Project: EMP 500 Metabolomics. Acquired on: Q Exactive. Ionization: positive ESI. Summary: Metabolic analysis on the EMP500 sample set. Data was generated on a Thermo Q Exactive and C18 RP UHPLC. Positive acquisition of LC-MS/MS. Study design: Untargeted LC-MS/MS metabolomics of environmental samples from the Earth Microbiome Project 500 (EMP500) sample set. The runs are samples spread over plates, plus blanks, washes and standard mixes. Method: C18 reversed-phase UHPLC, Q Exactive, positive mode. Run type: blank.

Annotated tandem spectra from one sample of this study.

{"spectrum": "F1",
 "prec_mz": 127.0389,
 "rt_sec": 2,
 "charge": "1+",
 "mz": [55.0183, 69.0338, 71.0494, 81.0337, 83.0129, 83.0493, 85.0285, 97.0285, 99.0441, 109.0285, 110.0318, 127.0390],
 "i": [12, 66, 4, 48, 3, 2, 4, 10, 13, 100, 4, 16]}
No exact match. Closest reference: a known compound, Cc1cc(O)c(C)o1 ([M+H]+ 113.0597), shifted by +13.9793 (+O -H2). (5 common, 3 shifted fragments) So [M+H]+ of C6H6O3. The formula is firmer than the structure.
Peaks: m/z 127.0390 precursor | m/z 109.0285 C6H5O2+ (loss of H2O) | m/z 99.0441 C5H7O2+ (loss of CO) | m/z 85.0285 C4H5O2+ (loss of C2H2O) | m/z 83.0129 C4H3O2+ (loss of C2H4O) | m/z 81.0337 C5H5O+ (loss of CH2O2) | m/z 71.0494 C4H7O+ (loss of C2O2) | m/z 69.0338 C4H5O+ (loss of C2H2O2) | m/z 55.0183 C3H3O+ (loss of C3H4O2)

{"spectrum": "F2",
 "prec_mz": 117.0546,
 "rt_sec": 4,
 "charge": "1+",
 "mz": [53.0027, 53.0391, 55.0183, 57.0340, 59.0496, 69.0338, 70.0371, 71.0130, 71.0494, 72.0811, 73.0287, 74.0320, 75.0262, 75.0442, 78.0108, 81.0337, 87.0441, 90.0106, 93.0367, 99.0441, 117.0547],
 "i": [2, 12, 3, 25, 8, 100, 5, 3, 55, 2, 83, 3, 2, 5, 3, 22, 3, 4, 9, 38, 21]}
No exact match. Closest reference: Monomethyl glutaric acid, COC(=O)CCCC(=O)O ([M+H-H2O]+ 129.0546), shifted by -12.0000 (-C). (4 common, 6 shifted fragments) That gives C5H9O3+. Treat the relationship as a lead only.
Peaks: m/z 117.0547 precursor | m/z 99.0441 C5H7O2+ (loss of H2O) | m/z 87.0441 C4H7O2+ (loss of CH2O) | m/z 81.0337 C5H5O+ (loss of 2 H2O) | m/z 73.0287 C3H5O2+ (loss of C2H4O) | m/z 71.0494 C4H7O+ (loss of CH2O2) | m/z 69.0338 C4H5O+ (loss of CH4O2) | m/z 59.0496 C3H7O+ (loss of C2H2O2) | m/z 57.0340 C3H5O+ (loss of C2H4O2) | m/z 55.0183 C3H3O+ (loss of C2H6O2) | m/z 53.0391 C4H5+ (loss of CH2O2 + H2O)

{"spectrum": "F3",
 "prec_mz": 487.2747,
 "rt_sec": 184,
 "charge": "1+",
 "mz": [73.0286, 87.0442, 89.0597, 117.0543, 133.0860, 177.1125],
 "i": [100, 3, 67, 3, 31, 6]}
Tentative composition C21H43O12+. (p = 0.54).
Ranked candidates for C21H42O12 [M+H]+: 14% O=COCCOCCOCCOCCOCCOCCOCCOCCOCCOCCO (in silico) | 86% something else
Peaks: m/z 177.1125 C8H17O4+ | m/z 89.0597 C4H9O2+ | m/z 73.0286 C3H5O2+

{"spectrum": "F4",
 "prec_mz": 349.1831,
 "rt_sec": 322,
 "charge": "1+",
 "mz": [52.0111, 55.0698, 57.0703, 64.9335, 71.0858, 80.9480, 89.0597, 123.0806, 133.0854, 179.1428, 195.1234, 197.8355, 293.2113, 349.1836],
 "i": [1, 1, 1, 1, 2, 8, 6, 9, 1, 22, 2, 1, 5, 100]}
heptaethylene glycol, OCCOCCOCCOCCOCCOCCOCCO; C14H30O8, [M+Na]+. No standard was run. Likely class: Organooxygen compounds. Another ion of the same compound would help confirm this. (p = 0.92).
Peaks: m/z 349.1836 precursor | m/z 195.1234 C8H19O5+ (*OCCOCCOCCOCCO) | m/z 179.1428 C12H19O+ | m/z 123.0806 C8H11O+ | m/z 89.0597 C4H9O2+ (*CCOCCO) | m/z 71.0858 C5H11+ | m/z 57.0703 C4H9+

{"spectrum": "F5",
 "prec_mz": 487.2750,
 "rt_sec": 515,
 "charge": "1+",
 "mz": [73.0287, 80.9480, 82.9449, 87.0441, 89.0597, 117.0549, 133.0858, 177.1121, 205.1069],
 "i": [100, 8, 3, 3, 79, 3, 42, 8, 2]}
Tentative composition C21H43O12+. (p = 0.54).
Ranked candidates for C21H42O12 [M+H]+: 14% O=COCCOCCOCCOCCOCCOCCOCCOCCOCCOCCO (in silico) | 86% something else
Peaks: m/z 177.1121 C8H17O4+ | m/z 89.0597 C4H9O2+ | m/z 73.0287 C3H5O2+
